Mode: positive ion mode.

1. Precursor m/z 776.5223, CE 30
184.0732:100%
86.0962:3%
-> C44H75NO8P+; most likely C44H74NO8P as [M+H]+. No structure assigned. Likely class: Glycerophospholipids. Eluted at 395 s.
Annotated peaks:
  184.0732: C5H15NO4P+

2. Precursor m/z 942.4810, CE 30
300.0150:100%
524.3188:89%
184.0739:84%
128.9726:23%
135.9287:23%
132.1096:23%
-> No confident match or formula. Eluted at 394 s.

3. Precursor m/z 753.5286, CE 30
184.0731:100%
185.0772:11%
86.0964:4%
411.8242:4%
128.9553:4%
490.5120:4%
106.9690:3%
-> No annotation. Eluted at 398 s.

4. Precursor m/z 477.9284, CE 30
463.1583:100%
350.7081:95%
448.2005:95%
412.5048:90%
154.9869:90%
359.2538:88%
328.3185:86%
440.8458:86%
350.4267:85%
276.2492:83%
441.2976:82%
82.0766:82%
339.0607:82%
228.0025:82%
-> No confident match or formula. Eluted at 399 s.

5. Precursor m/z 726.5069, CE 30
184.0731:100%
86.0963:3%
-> C40H73NO8P+; most likely C40H72NO8P as [M+H]+. No structure assigned. Likely class: Glycerophospholipids. Eluted at 393 s.
Annotated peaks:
  184.0731: C5H15NO4P+

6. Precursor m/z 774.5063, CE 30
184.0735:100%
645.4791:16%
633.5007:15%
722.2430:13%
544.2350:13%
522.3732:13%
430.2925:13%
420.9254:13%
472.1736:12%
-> phosphatidylcholine; PC 36:8; C44H72NO8P; [M+H]+. Only the total of carbons and double bonds is known. Eluted at 394 s.
Annotated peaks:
  184.0735: C5H15NO4P+
  430.2925: C19H45NO7P+
  633.5007: C39H70O4P+

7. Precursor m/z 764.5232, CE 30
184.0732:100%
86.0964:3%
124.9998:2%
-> The ion is C43H75NO8P+. Eluted at 397 s.
Annotated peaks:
  184.0732: C5H15NO4P+

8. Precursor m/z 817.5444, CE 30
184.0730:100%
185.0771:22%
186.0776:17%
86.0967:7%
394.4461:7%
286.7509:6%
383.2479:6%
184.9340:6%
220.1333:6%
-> Unassigned. Eluted at 397 s.

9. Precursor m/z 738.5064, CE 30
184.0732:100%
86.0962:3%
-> C41H73NO8P+; most likely C41H72NO8P as [M+H]+. No structure assigned. Likely class: Glycerophospholipids. Eluted at 398 s.
Annotated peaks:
  184.0732: C5H15NO4P+

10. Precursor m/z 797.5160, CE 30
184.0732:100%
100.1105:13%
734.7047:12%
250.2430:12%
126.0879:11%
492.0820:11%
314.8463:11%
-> Unassigned. Eluted at 396 s.

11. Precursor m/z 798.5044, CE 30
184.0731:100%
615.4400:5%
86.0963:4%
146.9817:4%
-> The ion is C44H74NNaO8P+. Likely class: Glycerophospholipids. Eluted at 392 s.
Annotated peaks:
  86.0963: C5H12N+
  615.4400: C41H59O4+

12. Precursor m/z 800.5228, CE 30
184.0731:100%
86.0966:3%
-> phosphatidylcholine; PC 38:9; C46H74NO8P; [M+H]+. Eluted at 394 s.
Annotated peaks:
  184.0731: C5H15NO4P+

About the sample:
Organism: Caenorhabditis elegans
MS platform: Thermo Orbitrap ID-X Tribrid
Run details: material: whole worms (day 1 adults); time: day 1 adult; medium: NGM plates with OP50, 51 mM NaCl; genotype: wild type; method: positive mode lipidomics, C18; sample source: C.Elegans tissue
Dataset: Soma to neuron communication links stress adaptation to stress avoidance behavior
